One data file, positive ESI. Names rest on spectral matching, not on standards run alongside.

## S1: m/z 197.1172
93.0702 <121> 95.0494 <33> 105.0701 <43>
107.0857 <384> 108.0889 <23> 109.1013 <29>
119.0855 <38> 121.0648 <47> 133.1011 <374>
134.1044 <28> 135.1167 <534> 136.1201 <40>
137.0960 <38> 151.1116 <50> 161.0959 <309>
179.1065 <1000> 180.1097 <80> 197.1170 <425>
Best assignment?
Level 2: Loliolide | C11H16O3 | [M+H]+ | CC1(C)CC(O)CC2(C)OC(=O)C=C12. Eluted at 134 s.
Annotated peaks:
93.0702 = C7H9+ (loss of C4H8O3)
95.0494 = C6H7O+ (loss of C5H10O2)
105.0701 = C8H9+ (loss of C3H8O3)
107.0857 = C8H11+ (loss of C3H6O3)
109.1013 = C8H13+ (loss of C3H4O3)
119.0855 = C9H11+ (loss of C2H6O3)
121.0648 = C8H9O+ (loss of C3H8O2)
137.0960 = C9H13O+ (loss of C2H4O2)
151.1116 = C10H15O+ (loss of CH2O2)
161.0959 = C11H13O+ (loss of 2 H2O)
179.1065 = C11H15O2+ (loss of H2O)
197.1170 = C11H17O3+ precursor

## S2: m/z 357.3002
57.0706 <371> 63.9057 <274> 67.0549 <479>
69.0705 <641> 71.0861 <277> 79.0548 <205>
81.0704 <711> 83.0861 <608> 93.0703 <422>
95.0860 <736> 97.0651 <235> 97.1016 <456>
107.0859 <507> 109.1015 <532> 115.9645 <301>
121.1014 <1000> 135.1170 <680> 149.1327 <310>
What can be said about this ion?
Lipid MG 18:1 (C21H40O4, [M+H]+), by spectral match. Eluted at 402 s.
Annotated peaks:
57.0706 = C4H9+
67.0549 = C5H7+
69.0705 = C5H9+
71.0861 = C5H11+
79.0548 = C6H7+
81.0704 = C6H9+
83.0861 = C6H11+
93.0703 = C7H9+
95.0860 = C7H11+
97.0651 = C6H9O+
97.1016 = C7H13+
107.0859 = C8H11+
109.1015 = C8H13+
149.1327 = C11H17+

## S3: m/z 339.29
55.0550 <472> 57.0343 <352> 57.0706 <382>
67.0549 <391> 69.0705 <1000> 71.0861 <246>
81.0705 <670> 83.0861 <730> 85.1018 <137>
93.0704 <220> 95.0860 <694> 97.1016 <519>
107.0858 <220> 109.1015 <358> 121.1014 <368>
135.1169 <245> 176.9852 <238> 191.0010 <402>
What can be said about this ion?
MG 18:1, C21H40O4, [M+H-H2O]+ (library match). Eluted at 368 s.
Annotated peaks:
55.0550 = C4H7+
57.0343 = C3H5O+
57.0706 = C4H9+
67.0549 = C5H7+
69.0705 = C5H9+
71.0861 = C5H11+
81.0705 = C6H9+
83.0861 = C6H11+
85.1018 = C6H13+
93.0704 = C7H9+
95.0860 = C7H11+
97.1016 = C7H13+
107.0858 = C8H11+
109.1015 = C8H13+

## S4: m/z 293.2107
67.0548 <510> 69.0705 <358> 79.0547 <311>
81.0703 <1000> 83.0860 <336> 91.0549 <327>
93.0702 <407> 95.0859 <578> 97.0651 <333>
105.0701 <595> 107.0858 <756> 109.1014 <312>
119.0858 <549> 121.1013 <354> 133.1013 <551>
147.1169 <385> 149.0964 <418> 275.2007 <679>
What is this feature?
[M+H-2H2O]+ of FA 18:2;O3, C18H32O5; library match, given at the level the spectrum supports. Eluted at 201 s.
Annotated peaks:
67.0548 = C5H7+
69.0705 = C5H9+
79.0547 = C6H7+
81.0703 = C6H9+
83.0860 = C6H11+
91.0549 = C7H7+
93.0702 = C7H9+
95.0859 = C7H11+ (loss of C11H18O3)
97.0651 = C6H9O+ (loss of C12H20O2)
105.0701 = C8H9+ (loss of C10H20O3)
107.0858 = C8H11+ (loss of C10H18O3)
109.1014 = C8H13+ (loss of C10H16O3)
119.0858 = C9H11+ (loss of C9H18O3)
147.1169 = C11H15+ (loss of C7H14O3)
149.0964 = C10H13O+ (loss of C8H16O2)
275.2007 = C18H27O2+ (loss of H2O)

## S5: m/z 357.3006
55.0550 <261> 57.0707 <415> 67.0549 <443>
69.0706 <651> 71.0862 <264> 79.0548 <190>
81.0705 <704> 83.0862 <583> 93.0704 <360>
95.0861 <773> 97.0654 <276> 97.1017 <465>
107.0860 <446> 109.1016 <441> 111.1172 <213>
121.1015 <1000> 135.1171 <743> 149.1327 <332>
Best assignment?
C21H40O4, seen as [M+H]+: MG 18:1. Eluted at 449 s.
Annotated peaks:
55.0550 = C4H7+
57.0707 = C4H9+
67.0549 = C5H7+
69.0706 = C5H9+
71.0862 = C5H11+
79.0548 = C6H7+
81.0705 = C6H9+
83.0862 = C6H11+
93.0704 = C7H9+
95.0861 = C7H11+
97.0654 = C6H9O+
97.1017 = C7H13+
107.0860 = C8H11+
109.1016 = C8H13+
111.1172 = C8H15+
149.1327 = C11H17+

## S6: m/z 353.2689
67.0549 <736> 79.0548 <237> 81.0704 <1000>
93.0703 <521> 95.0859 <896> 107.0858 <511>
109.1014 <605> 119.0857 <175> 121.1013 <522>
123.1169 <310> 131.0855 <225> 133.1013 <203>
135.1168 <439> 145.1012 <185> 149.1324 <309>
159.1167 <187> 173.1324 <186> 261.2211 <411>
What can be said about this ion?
Lipid MG 18:3 (C21H36O4, [M+H]+), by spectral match. Eluted at 386 s.
Annotated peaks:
67.0549 = C5H7+
79.0548 = C6H7+
81.0704 = C6H9+
93.0703 = C7H9+
95.0859 = C7H11+
107.0858 = C8H11+
109.1014 = C8H13+
119.0857 = C9H11+
123.1169 = C9H15+
131.0855 = C10H11+
145.1012 = C11H13+
149.1324 = C11H17+
159.1167 = C12H15+ (loss of C9H22O4)
173.1324 = C13H17+ (loss of C8H20O4)
261.2211 = C18H29O+ (loss of C3H8O3)

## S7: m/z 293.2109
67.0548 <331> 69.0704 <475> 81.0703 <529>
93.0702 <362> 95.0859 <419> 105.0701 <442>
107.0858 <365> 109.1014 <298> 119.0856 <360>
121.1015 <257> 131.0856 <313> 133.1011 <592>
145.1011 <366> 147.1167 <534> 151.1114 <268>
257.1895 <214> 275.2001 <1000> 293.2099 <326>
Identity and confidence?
FA 18:2;O3, C18H32O5, [M+H-2H2O]+ (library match). Eluted at 307 s.
Annotated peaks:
67.0548 = C5H7+
69.0704 = C5H9+
81.0703 = C6H9+
93.0702 = C7H9+
95.0859 = C7H11+ (loss of C11H18O3)
105.0701 = C8H9+ (loss of C10H20O3)
107.0858 = C8H11+ (loss of C10H18O3)
109.1014 = C8H13+ (loss of C10H16O3)
119.0856 = C9H11+ (loss of C9H18O3)
131.0856 = C10H11+ (loss of C8H18O3)
145.1011 = C11H13+ (loss of C7H16O3)
147.1167 = C11H15+ (loss of C7H14O3)
151.1114 = C10H15O+ (loss of C8H14O2)
257.1895 = C18H25O+ (loss of 2 H2O)
275.2001 = C18H27O2+ (loss of H2O)
293.2099 = C18H29O3+ precursor

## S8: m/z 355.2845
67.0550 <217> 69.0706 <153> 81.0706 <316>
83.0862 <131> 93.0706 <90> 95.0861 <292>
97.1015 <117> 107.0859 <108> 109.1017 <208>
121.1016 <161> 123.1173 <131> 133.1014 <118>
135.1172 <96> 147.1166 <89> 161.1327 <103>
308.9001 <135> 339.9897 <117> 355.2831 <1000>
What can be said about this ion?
Tentative: MG 18:2 (C21H38O4, [M+H]+). Eluted at 423 s.
Annotated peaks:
81.0706 = C6H9+
83.0862 = C6H11+
93.0706 = C7H9+
95.0861 = C7H11+
97.1015 = C7H13+
107.0859 = C8H11+
109.1017 = C8H13+
123.1173 = C9H15+
147.1166 = C11H15+
161.1327 = C12H17+ (loss of C9H22O4)
355.2831 = C21H39O4+ precursor

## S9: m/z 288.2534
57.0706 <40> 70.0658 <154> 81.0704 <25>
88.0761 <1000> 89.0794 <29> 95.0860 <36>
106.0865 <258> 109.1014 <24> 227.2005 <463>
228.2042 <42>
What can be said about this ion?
Lauryl diethanolamide, C16H33NO3, [M+H]+, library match (level 2). SMILES CCCCCCCCCCCC(=O)N(CCO)CCO Chain, branch and double-bond positions are not determined. Eluted at 273 s.
Annotated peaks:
57.0706 = C4H9+
70.0658 = C4H8N+
81.0704 = C6H9+
88.0761 = C4H10NO+
95.0860 = C7H11+ (loss of C9H23NO3)
106.0865 = C4H12NO2+ (loss of C12H22O)
109.1014 = C8H13+ (loss of C8H21NO3)
227.2005 = C14H27O2+ (loss of C2H7NO)

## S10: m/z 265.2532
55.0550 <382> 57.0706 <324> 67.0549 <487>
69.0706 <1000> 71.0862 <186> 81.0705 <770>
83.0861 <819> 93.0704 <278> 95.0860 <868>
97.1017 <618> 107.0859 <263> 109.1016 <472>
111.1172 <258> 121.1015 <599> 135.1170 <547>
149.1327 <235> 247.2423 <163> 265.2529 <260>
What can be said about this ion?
C18H34O2, seen as [M+H-H2O]+: FA 18:1. Eluted at 450 s.
Annotated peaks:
55.0550 = C4H7+
57.0706 = C4H9+
67.0549 = C5H7+ (loss of C13H26O)
69.0706 = C5H9+ (loss of C13H24O)
71.0862 = C5H11+ (loss of C13H22O)
81.0705 = C6H9+ (loss of C12H24O)
83.0861 = C6H11+ (loss of C12H22O)
93.0704 = C7H9+ (loss of C11H24O)
95.0860 = C7H11+ (loss of C11H22O)
97.1017 = C7H13+ (loss of C11H20O)
107.0859 = C8H11+ (loss of C10H22O)
109.1016 = C8H13+ (loss of C10H20O)
111.1172 = C8H15+ (loss of C10H18O)
149.1327 = C11H17+ (loss of C7H16O)
247.2423 = C18H31+ (loss of H2O)
265.2529 = C18H33O+ precursor

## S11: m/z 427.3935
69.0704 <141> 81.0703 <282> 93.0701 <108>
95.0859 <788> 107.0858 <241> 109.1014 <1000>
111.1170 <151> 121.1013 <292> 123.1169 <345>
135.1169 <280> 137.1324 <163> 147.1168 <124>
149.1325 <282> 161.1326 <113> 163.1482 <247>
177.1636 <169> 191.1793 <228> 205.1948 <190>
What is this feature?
C30H50O, [M+H]+: lanosterol or an isomer (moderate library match). C1CC2=C(CCC3(C)C(C(C)CCC=C(C)C)CCC23C)C2(C)CCC(O)C(C)(C)C12. Eluted at 616 s.
Annotated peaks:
69.0704 = C5H9+
81.0703 = C6H9+
93.0701 = C7H9+
95.0859 = C7H11+
107.0858 = C8H11+
109.1014 = C8H13+
123.1169 = C9H15+
137.1324 = C10H17+
147.1168 = C11H15+
149.1325 = C11H17+
161.1326 = C12H17+
191.1793 = C14H23+

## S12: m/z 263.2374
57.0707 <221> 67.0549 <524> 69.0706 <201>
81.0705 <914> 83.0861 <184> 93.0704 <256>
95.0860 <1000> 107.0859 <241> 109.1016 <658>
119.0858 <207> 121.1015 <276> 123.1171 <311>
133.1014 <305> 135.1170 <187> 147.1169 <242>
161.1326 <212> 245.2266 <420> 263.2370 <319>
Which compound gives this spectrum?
Neutral formula C18H30O ([M+H]+); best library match 2,4,6-Tri-tert-butylphenol, SMILES CC(C)(C)c1cc(C(C)(C)C)c(O)c(C(C)(C)C)c1. Eluted at 440 s.
Annotated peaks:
57.0707 = C4H9+
67.0549 = C5H7+ (loss of C13H24O)
69.0706 = C5H9+ (loss of C13H22O)
81.0705 = C6H9+ (loss of C12H22O)
83.0861 = C6H11+ (loss of C12H20O)
93.0704 = C7H9+ (loss of C11H22O)
95.0860 = C7H11+ (loss of C11H20O)
107.0859 = C8H11+ (loss of C10H20O)
109.1016 = C8H13+ (loss of C10H18O)
119.0858 = C9H11+ (loss of C9H20O)
123.1171 = C9H15+ (loss of C9H16O)
147.1169 = C11H15+ (loss of C7H16O)
161.1326 = C12H17+ (loss of C6H14O)
245.2266 = C18H29+ (loss of H2O)
263.2370 = C18H31O+ precursor

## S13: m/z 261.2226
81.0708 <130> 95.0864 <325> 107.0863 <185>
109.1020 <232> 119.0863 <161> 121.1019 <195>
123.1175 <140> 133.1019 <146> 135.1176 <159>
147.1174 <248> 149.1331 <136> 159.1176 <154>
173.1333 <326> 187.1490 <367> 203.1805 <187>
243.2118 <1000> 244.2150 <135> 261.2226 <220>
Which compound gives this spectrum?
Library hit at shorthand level: FA 18:3 | C18H30O2 | [M+H-H2O]+. Eluted at 471 s.
Annotated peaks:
81.0708 = C6H9+ (loss of C12H20O)
95.0864 = C7H11+ (loss of C11H18O)
107.0863 = C8H11+ (loss of C10H18O)
109.1020 = C8H13+ (loss of C10H16O)
119.0863 = C9H11+ (loss of C9H18O)
123.1175 = C9H15+ (loss of C9H14O)
147.1174 = C11H15+ (loss of C7H14O)
149.1331 = C11H17+ (loss of C7H12O)
159.1176 = C12H15+ (loss of C6H14O)
173.1333 = C13H17+ (loss of C5H12O)
187.1490 = C14H19+ (loss of C4H10O)
203.1805 = C15H23+ (loss of C3H6O)
243.2118 = C18H27+ (loss of H2O)
261.2226 = C18H29O+ precursor

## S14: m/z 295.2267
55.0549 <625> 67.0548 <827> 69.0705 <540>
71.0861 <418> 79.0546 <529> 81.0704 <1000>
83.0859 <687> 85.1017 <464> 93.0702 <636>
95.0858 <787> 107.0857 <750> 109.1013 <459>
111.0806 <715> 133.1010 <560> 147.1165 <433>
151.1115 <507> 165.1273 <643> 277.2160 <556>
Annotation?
C18H30O3, seen as [M+H]+: FA 18:3;O. Eluted at 252 s.
Annotated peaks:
55.0549 = C4H7+
67.0548 = C5H7+
69.0705 = C5H9+
71.0861 = C5H11+
79.0546 = C6H7+
81.0704 = C6H9+
83.0859 = C6H11+
85.1017 = C6H13+
93.0702 = C7H9+
95.0858 = C7H11+
107.0857 = C8H11+ (loss of C10H20O3)
109.1013 = C8H13+ (loss of C10H18O3)
147.1165 = C11H15+ (loss of C7H16O3)
151.1115 = C10H15O+ (loss of C8H16O2)
165.1273 = C11H17O+ (loss of C7H14O2)
277.2160 = C18H29O2+ (loss of H2O)

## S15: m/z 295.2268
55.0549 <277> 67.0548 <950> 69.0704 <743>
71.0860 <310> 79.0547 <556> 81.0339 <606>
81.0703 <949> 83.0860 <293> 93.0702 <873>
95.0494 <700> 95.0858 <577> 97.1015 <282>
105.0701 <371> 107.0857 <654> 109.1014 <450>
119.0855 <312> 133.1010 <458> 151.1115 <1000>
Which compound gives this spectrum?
[M+H]+ of FA 18:3;O, C18H30O3; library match, given at the level the spectrum supports. Eluted at 356 s.
Annotated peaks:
55.0549 = C4H7+
67.0548 = C5H7+
69.0704 = C5H9+
71.0860 = C5H11+
79.0547 = C6H7+
81.0339 = C5H5O+
81.0703 = C6H9+
83.0860 = C6H11+
93.0702 = C7H9+
95.0494 = C6H7O+
95.0858 = C7H11+
97.1015 = C7H13+ (loss of C11H18O3)
105.0701 = C8H9+ (loss of C10H22O3)
107.0857 = C8H11+ (loss of C10H20O3)
109.1014 = C8H13+ (loss of C10H18O3)
119.0855 = C9H11+ (loss of C9H20O3)
151.1115 = C10H15O+ (loss of C8H16O2)

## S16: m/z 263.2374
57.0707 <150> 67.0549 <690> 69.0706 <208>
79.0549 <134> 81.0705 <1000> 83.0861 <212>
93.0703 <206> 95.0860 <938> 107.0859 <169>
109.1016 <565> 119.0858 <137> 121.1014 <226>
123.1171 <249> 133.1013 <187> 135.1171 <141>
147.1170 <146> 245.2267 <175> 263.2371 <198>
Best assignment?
C18H32O2, seen as [M+H-H2O]+: FA 18:2. Eluted at 413 s.
Annotated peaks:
57.0707 = C4H9+
67.0549 = C5H7+ (loss of C13H24O)
69.0706 = C5H9+ (loss of C13H22O)
79.0549 = C6H7+ (loss of C12H24O)
81.0705 = C6H9+ (loss of C12H22O)
83.0861 = C6H11+ (loss of C12H20O)
93.0703 = C7H9+ (loss of C11H22O)
95.0860 = C7H11+ (loss of C11H20O)
107.0859 = C8H11+ (loss of C10H20O)
109.1016 = C8H13+ (loss of C10H18O)
119.0858 = C9H11+ (loss of C9H20O)
123.1171 = C9H15+ (loss of C9H16O)
147.1170 = C11H15+ (loss of C7H16O)
263.2371 = C18H31O+ precursor

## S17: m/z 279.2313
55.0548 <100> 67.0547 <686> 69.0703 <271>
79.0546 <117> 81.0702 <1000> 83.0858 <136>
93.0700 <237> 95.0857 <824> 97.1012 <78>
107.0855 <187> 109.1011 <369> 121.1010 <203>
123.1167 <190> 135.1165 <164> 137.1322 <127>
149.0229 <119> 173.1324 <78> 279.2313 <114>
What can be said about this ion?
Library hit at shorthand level: FA 18:2;O | C18H32O3 | [M+H-H2O]+. Only the carbons, unsaturation and extra oxygens of the chain are known. Eluted at 297 s.
Annotated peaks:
55.0548 = C4H7+
67.0547 = C5H7+
69.0703 = C5H9+
79.0546 = C6H7+
81.0702 = C6H9+ (loss of C12H22O2)
83.0858 = C6H11+ (loss of C12H20O2)
93.0700 = C7H9+ (loss of C11H22O2)
95.0857 = C7H11+ (loss of C11H20O2)
97.1012 = C7H13+ (loss of C11H18O2)
107.0855 = C8H11+ (loss of C10H20O2)
109.1011 = C8H13+ (loss of C10H18O2)
123.1167 = C9H15+ (loss of C9H16O2)
137.1322 = C10H17+ (loss of C8H14O2)
279.2313 = C18H31O2+ precursor

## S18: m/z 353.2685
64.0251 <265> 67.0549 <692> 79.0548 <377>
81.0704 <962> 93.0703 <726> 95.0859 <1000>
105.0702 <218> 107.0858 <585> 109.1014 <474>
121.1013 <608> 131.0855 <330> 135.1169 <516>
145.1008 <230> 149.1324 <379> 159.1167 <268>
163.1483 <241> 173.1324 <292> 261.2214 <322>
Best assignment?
Lipid MG 18:3 (C21H36O4, [M+H]+), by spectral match. Eluted at 319 s.
Annotated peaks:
67.0549 = C5H7+
79.0548 = C6H7+
81.0704 = C6H9+
93.0703 = C7H9+
95.0859 = C7H11+
105.0702 = C8H9+
107.0858 = C8H11+
109.1014 = C8H13+
131.0855 = C10H11+
145.1008 = C11H13+
149.1324 = C11H17+
159.1167 = C12H15+ (loss of C9H22O4)
163.1483 = C12H19+ (loss of C9H18O4)
173.1324 = C13H17+ (loss of C8H20O4)
261.2214 = C18H29O+ (loss of C3H8O3)

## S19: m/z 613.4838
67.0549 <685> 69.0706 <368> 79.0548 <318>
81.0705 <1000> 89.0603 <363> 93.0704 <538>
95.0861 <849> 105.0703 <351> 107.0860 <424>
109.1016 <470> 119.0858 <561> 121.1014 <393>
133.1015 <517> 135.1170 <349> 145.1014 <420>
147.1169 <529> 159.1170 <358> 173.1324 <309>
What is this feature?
C39H64O5, seen as [M+H]+: DG 36:6. Eluted at 516 s.
Annotated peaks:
67.0549 = C5H7+
69.0706 = C5H9+
79.0548 = C6H7+
81.0705 = C6H9+
93.0704 = C7H9+
95.0861 = C7H11+
105.0703 = C8H9+
107.0860 = C8H11+
109.1016 = C8H13+
119.0858 = C9H11+
145.1014 = C11H13+
147.1169 = C11H15+
159.1170 = C12H15+
173.1324 = C13H17+

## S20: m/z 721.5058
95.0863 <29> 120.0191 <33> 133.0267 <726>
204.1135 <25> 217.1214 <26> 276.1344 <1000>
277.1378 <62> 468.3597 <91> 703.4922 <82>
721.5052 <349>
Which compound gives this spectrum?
No annotation. Eluted at 520 s.

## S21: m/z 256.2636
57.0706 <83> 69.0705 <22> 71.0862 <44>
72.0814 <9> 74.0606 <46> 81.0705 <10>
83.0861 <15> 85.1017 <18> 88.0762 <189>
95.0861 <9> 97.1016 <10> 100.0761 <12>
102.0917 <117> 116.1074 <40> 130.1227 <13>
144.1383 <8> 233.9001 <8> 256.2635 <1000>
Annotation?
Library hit: Palmitamide; C16H33NO; [M+H]+; C(CCCCCCC)CCCCCCCC(N)=O. Chain, branch and double-bond positions are not determined. Eluted at 427 s.
Annotated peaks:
57.0706 = C4H9+ (loss of C12H25NO)
69.0705 = C5H9+ (loss of C11H25NO)
71.0862 = C5H11+ (loss of C11H23NO)
74.0606 = C3H8NO+ (loss of C13H26)
81.0705 = C6H9+ (loss of C10H25NO)
83.0861 = C6H11+ (loss of C10H23NO)
85.1017 = C6H13+ (loss of C10H21NO)
88.0762 = C4H10NO+ (loss of C12H24)
95.0861 = C7H11+ (loss of C9H23NO)
97.1016 = C7H13+ (loss of C9H21NO)
100.0761 = C5H10NO+ (loss of C11H24)
102.0917 = C5H12NO+ (loss of C11H22)
116.1074 = C6H14NO+ (loss of C10H20)
130.1227 = C7H16NO+ (loss of C9H18)
144.1383 = C8H18NO+ (loss of C8H16)
256.2635 = C16H34NO+ precursor

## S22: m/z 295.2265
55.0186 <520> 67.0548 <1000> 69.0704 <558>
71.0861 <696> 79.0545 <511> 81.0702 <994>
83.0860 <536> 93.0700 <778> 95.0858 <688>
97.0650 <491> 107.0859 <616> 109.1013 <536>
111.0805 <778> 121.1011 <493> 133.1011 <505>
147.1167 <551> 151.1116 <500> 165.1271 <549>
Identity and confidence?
C18H30O3, seen as [M+H]+: FA 18:3;O. Eluted at 216 s.
Annotated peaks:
67.0548 = C5H7+
69.0704 = C5H9+
71.0861 = C5H11+
79.0545 = C6H7+
81.0702 = C6H9+
83.0860 = C6H11+
93.0700 = C7H9+
95.0858 = C7H11+
97.0650 = C6H9O+ (loss of C12H22O2)
107.0859 = C8H11+ (loss of C10H20O3)
109.1013 = C8H13+ (loss of C10H18O3)
147.1167 = C11H15+ (loss of C7H16O3)
151.1116 = C10H15O+ (loss of C8H16O2)
165.1271 = C11H17O+ (loss of C7H14O2)

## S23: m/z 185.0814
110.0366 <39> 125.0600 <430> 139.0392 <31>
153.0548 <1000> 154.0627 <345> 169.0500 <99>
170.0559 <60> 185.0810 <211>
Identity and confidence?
Level 2: 3,4,5-Trimethoxyphenol | C9H12O4 | [M+H]+ | COc1cc(O)cc(OC)c1OC. Eluted at 115 s.
Annotated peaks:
125.0600 = C7H9O2+ (loss of C2H4O2)
139.0392 = C7H7O3+ (loss of C2H6O)
153.0548 = C8H9O3+ (loss of CH4O)
154.0627 = C8H10O3+•
185.0810 = C9H13O4+ precursor

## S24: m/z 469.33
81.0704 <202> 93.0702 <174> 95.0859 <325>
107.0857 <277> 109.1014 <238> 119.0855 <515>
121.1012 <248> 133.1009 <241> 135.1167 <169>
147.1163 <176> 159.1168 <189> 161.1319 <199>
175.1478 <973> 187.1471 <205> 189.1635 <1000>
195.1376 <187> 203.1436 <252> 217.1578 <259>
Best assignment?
Level 3: C30H44O4 | [M+H]+ | CC1(C(=O)O)CCC2(C)CCC3(C)C(=C2C1)CC(=O)C1C2(C)CCC(=O)C(C)(C)C2CCC13C or isomer. Eluted at 360 s.
Annotated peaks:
81.0704 = C6H9+
93.0702 = C7H9+
95.0859 = C7H11+
107.0857 = C8H11+
109.1014 = C8H13+
119.0855 = C9H11+
147.1163 = C11H15+
159.1168 = C12H15+
161.1319 = C12H17+
175.1478 = C13H19+
189.1635 = C14H21+

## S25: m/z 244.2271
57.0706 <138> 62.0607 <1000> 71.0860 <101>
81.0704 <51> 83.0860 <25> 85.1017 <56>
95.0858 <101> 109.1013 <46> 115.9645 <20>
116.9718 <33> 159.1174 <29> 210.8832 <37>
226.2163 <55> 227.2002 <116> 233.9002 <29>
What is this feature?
Level 2: N-lauroylethanolamine | C14H29NO2 | [M+H]+ | C(CCCCC)CCCCCC(=O)NCCO The spectrum does not place double bonds or branches. Eluted at 307 s.
Annotated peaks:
57.0706 = C4H9+ (loss of C10H21NO2)
62.0607 = C2H8NO+ (loss of C12H22O)
71.0860 = C5H11+ (loss of C9H19NO2)
81.0704 = C6H9+ (loss of C8H21NO2)
95.0858 = C7H11+ (loss of C7H19NO2)
109.1013 = C8H13+ (loss of C6H17NO2)
226.2163 = C14H28NO+ (loss of H2O)
227.2002 = C14H27O2+ (loss of NH3)

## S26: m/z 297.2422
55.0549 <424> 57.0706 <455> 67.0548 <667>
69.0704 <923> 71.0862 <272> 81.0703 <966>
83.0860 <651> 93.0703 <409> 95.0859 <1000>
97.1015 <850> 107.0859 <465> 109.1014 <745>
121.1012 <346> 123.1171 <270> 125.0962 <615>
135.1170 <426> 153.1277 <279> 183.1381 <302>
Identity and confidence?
FA 18:2;O, C18H32O3, [M+H]+ (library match). Eluted at 381 s.
Annotated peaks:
55.0549 = C4H7+
57.0706 = C4H9+
67.0548 = C5H7+
69.0704 = C5H9+
71.0862 = C5H11+
81.0703 = C6H9+
83.0860 = C6H11+
93.0703 = C7H9+
95.0859 = C7H11+
97.1015 = C7H13+
107.0859 = C8H11+ (loss of C10H22O3)
109.1014 = C8H13+ (loss of C10H20O3)
123.1171 = C9H15+ (loss of C9H18O3)
125.0962 = C8H13O+ (loss of C10H20O2)
153.1277 = C10H17O+ (loss of C8H16O2)

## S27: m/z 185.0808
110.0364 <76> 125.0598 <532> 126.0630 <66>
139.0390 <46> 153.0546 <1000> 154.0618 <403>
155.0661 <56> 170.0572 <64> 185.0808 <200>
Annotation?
Neutral formula C9H12O4 ([M+H]+); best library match 3,4,5-Trimethoxyphenol, SMILES COc1cc(O)cc(OC)c1OC. Eluted at 87 s.
Annotated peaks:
125.0598 = C7H9O2+ (loss of C2H4O2)
139.0390 = C7H7O3+ (loss of C2H6O)
153.0546 = C8H9O3+ (loss of CH4O)
154.0618 = C8H10O3+•
185.0808 = C9H13O4+ precursor

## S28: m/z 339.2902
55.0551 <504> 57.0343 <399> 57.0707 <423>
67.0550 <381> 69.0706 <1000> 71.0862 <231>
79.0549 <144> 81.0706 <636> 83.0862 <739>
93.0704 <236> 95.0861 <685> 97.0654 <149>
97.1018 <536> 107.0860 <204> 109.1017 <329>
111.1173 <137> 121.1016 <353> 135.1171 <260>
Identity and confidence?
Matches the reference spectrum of MG 18:1: C21H40O4, ion [M+H-H2O]+. Eluted at 450 s.
Annotated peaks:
55.0551 = C4H7+
57.0343 = C3H5O+
57.0707 = C4H9+
67.0550 = C5H7+
69.0706 = C5H9+
71.0862 = C5H11+
79.0549 = C6H7+
81.0706 = C6H9+
83.0862 = C6H11+
93.0704 = C7H9+
95.0861 = C7H11+
97.0654 = C6H9O+
97.1018 = C7H13+
107.0860 = C8H11+
109.1017 = C8H13+
111.1173 = C8H15+

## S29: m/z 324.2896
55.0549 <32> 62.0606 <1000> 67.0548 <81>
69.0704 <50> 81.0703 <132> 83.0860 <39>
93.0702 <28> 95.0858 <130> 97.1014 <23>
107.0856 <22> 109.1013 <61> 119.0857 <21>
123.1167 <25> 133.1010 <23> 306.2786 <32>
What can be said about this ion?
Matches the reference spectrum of NAE 18:2: C20H37NO2, ion [M+H]+. Eluted at 390 s.
Annotated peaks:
55.0549 = C4H7+
62.0606 = C2H8NO+
67.0548 = C5H7+
69.0704 = C5H9+
81.0703 = C6H9+
83.0860 = C6H11+
93.0702 = C7H9+
95.0858 = C7H11+
97.1014 = C7H13+
107.0856 = C8H11+
109.1013 = C8H13+
119.0857 = C9H11+
123.1167 = C9H15+
306.2786 = C20H36NO+ (loss of H2O)

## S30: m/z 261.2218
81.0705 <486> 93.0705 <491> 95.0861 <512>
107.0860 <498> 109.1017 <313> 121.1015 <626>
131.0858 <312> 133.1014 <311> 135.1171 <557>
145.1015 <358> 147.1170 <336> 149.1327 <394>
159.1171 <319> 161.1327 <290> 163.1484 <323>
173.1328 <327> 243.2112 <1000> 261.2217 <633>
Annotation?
C18H30O2, seen as [M+H-H2O]+: FA 18:3. Double-bond position and branching are not determined. Eluted at 415 s.
Annotated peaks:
81.0705 = C6H9+ (loss of C12H20O)
93.0705 = C7H9+ (loss of C11H20O)
95.0861 = C7H11+ (loss of C11H18O)
107.0860 = C8H11+ (loss of C10H18O)
109.1017 = C8H13+ (loss of C10H16O)
131.0858 = C10H11+ (loss of C8H18O)
145.1015 = C11H13+ (loss of C7H16O)
147.1170 = C11H15+ (loss of C7H14O)
149.1327 = C11H17+ (loss of C7H12O)
159.1171 = C12H15+ (loss of C6H14O)
161.1327 = C12H17+ (loss of C6H12O)
163.1484 = C12H19+ (loss of C6H10O)
173.1328 = C13H17+ (loss of C5H12O)
243.2112 = C18H27+ (loss of H2O)
261.2217 = C18H29O+ precursor

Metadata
Sample origin: Euphorbiaceae
MS platform: Q-Exactive Plus
Preparation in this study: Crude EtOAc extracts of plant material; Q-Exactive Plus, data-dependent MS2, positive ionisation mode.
Run details: material: plant crude extract; extract: ethyl acetate; method: Q-Exactive Plus, ddMS2, positive mode; setting: New Caledonia
Project: New Caledonian Euphorbiaceae part1
Repository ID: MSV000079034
